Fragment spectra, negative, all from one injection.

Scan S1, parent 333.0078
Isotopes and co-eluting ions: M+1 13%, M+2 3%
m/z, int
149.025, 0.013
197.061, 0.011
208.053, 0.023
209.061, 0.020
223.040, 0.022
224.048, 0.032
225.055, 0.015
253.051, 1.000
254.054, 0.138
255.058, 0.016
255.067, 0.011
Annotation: Ion C15H9O7S-, likely [M-H]- of C15H10O7S; structure open. Likely class: Isoflavonoids. (p = 0.99). Retention time: 206 s. CE 15.
Annotated peaks: 253.051 = C15H9O4- loss of SO3

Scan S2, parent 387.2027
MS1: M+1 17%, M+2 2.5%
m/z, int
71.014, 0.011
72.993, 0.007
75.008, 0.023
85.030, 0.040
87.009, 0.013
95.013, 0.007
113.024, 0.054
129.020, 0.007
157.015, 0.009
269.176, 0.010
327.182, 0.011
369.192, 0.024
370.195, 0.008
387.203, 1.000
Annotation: The ion is C19H31O8-. (p = 1.00). Retention time: 207 s. CE 15.
Annotated peaks: 71.014 = C3H3O2-; 72.993 = C2HO3-; 75.008 = C2H3O3-; 85.030 = C4H5O2-; 87.009 = C3H3O3-; 95.013 = C5H3O2-; 113.024 = C5H5O3-; 129.020 = C5H5O4-; 157.015 = C6H5O5-; 269.176 = C15H25O4-; 327.182 = C17H27O6- loss of C2H4O2; 369.192 = C19H29O7- loss of H2O; 387.203 = C19H31O8- (precursor)

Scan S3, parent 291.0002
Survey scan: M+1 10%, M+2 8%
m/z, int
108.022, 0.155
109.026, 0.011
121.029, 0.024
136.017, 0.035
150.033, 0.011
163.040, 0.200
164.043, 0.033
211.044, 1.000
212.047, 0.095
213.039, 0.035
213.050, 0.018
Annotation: Ion C10H11O6S2-, likely [M-H]- of C10H12O6S2; structure open. (p = 1.00). Retention time: 210 s. CE 15.
Annotated peaks: 163.040 = C9H7O3-; 211.044 = C10H11O3S- loss of SO3
Structure candidates for C10H12O6S2 [M-H]-, most likely first: 14% CSCCC(=O)c1ccc(O)c(OS(=O)(=O)O)c1 (in silico); 6% CSCCC(=O)c1ccc(OS(=O)(=O)O)c(O)c1 (in silico); 80% something else

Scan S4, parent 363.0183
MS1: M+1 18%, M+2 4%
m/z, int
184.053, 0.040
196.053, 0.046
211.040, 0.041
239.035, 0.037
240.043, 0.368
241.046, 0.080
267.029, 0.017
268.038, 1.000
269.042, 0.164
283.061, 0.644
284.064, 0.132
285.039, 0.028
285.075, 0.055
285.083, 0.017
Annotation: Ion C16H11O8S-, likely [M-H]- of C16H12O8S; structure open. (p = 0.99). Retention time: 210 s. CE 15.
Annotated peaks: 211.040 = C13H7O3-; 283.061 = C16H11O5- loss of SO3

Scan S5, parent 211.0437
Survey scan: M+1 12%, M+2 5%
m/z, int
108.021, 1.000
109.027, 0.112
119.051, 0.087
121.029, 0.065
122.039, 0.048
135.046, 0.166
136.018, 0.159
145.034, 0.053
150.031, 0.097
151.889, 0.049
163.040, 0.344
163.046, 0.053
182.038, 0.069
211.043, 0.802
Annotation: Tentative composition C10H11O3S-. (p = 0.81). Retention time: 211 s. CE 15.
Annotated peaks: 119.051 = C8H7O- loss of C2H4O2S; 121.029 = C7H5O2- loss of C3H6OS; 135.046 = C8H7O2- loss of C2H4OS; 145.034 = C6H9O2S- loss of C4H2O; 163.040 = C9H7O3- loss of CH4S; 211.043 = C10H11O3S- (precursor)

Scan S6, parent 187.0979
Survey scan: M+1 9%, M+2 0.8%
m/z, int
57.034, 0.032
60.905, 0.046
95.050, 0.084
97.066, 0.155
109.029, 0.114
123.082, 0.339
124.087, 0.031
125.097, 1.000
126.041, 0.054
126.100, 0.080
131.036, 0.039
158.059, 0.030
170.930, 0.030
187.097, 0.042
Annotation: Level 3: C9H16O4 | [M-H]- | Azelaic acid or isomer | O=C(O)CCCCCCCC(=O)O. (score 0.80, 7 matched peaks). Retention time: 218 s. CE 15.
Annotated peaks: 57.034 = C3H5O-; 95.050 = C6H7O- loss of C3H8O3; 97.066 = C6H9O- loss of C3H6O3; 123.082 = C8H11O- loss of CH2O2 + H2O; 125.097 = C8H13O- loss of CH2O3; 187.097 = C9H15O4- (precursor)

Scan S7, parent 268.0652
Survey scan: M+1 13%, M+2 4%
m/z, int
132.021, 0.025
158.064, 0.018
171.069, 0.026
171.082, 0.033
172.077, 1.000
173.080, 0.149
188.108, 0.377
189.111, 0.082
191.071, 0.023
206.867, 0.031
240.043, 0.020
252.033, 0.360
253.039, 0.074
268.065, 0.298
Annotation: Ion C12H14NO4S-, likely [M-H]- of C12H15NO4S; structure open. (p = 0.86). Retention time: 222 s. CE 15.
Annotated peaks: 172.077 = C11H10NO- loss of CH4O3S; 188.108 = C12H14NO- loss of SO3; 252.033 = C11H10NO4S- loss of CH4; 268.065 = C12H14NO4S- (precursor)

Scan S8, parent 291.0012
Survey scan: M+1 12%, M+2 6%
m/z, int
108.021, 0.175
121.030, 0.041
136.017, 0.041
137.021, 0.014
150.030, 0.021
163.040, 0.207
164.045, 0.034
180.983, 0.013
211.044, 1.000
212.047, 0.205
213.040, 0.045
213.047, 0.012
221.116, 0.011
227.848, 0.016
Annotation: Ion C10H11O6S2-, likely [M-H]- of C10H12O6S2; structure open. (p = 1.00). Retention time: 235 s. CE 15.
Annotated peaks: 121.030 = C7H5O2-; 163.040 = C9H7O3-; 211.044 = C10H11O3S- loss of SO3; 213.040 = C9H9O6- loss of CH2S2
Structure candidates for C10H12O6S2 [M-H]-, most likely first: 14% CSCCC(=O)c1ccc(O)c(OS(=O)(=O)O)c1 (in silico); 6% CSCCC(=O)c1ccc(OS(=O)(=O)O)c(O)c1 (in silico); 80% something else

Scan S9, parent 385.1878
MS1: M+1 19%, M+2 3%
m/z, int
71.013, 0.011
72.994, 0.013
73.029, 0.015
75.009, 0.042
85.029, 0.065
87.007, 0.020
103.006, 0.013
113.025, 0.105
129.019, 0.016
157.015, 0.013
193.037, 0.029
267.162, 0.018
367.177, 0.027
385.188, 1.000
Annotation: The ion is C19H29O8-. (p = 1.00). Retention time: 242 s. CE 15.
Annotated peaks: 71.013 = C3H3O2-; 72.994 = C2HO3-; 73.029 = C3H5O2-; 75.009 = C2H3O3-; 85.029 = C4H5O2-; 87.007 = C3H3O3-; 113.025 = C5H5O3-; 129.019 = C5H5O4-; 157.015 = C6H5O5-; 193.037 = C6H9O7-; 267.162 = C15H23O4-; 367.177 = C19H27O7- loss of H2O; 385.188 = C19H29O8- (precursor)

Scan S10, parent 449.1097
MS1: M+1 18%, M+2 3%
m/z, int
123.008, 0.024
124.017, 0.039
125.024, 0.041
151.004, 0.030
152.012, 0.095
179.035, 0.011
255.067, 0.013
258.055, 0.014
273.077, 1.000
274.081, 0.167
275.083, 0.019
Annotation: Ion C21H21O11-, likely [M-H]- of C21H22O11; structure open. (p = 0.97). Retention time: 247 s. CE 15.
Annotated peaks: 125.024 = C6H5O3-; 273.077 = C15H13O5-

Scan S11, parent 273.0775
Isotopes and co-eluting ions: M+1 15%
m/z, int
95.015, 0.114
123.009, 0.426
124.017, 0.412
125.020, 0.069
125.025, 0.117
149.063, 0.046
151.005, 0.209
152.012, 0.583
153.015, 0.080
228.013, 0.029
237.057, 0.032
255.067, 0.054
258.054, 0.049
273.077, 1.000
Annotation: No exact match. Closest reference: a known compound, CCc1ccc(OCC(=O)c2ccc(O)cc2O)cc1 ([M-H]- 271.0976), shifted by +1.9793 (+O -CH2). (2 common, 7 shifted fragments) Ion C15H13O5-, neutral C15H14O5. The formula is firmer than the structure. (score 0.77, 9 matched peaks) May be an in-source fragment of S10. Retention time: 247 s. CE 15.
Annotated peaks: 95.015 = C5H3O2-; 125.025 = C6H5O3-; 273.077 = C15H13O5- (precursor)

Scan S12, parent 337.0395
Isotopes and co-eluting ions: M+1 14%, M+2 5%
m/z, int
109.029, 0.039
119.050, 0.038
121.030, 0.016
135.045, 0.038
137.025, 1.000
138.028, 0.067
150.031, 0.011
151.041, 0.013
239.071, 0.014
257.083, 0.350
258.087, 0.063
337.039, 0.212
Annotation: Ion C15H13O7S-, likely [M-H]- of C15H14O7S; structure open. (p = 0.90). Retention time: 250 s. CE 15.
Annotated peaks: 137.025 = C7H5O3-; 257.083 = C15H13O4- loss of SO3; 337.039 = C15H13O7S- (precursor)

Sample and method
MS platform: Waters SYNAPT G2-S
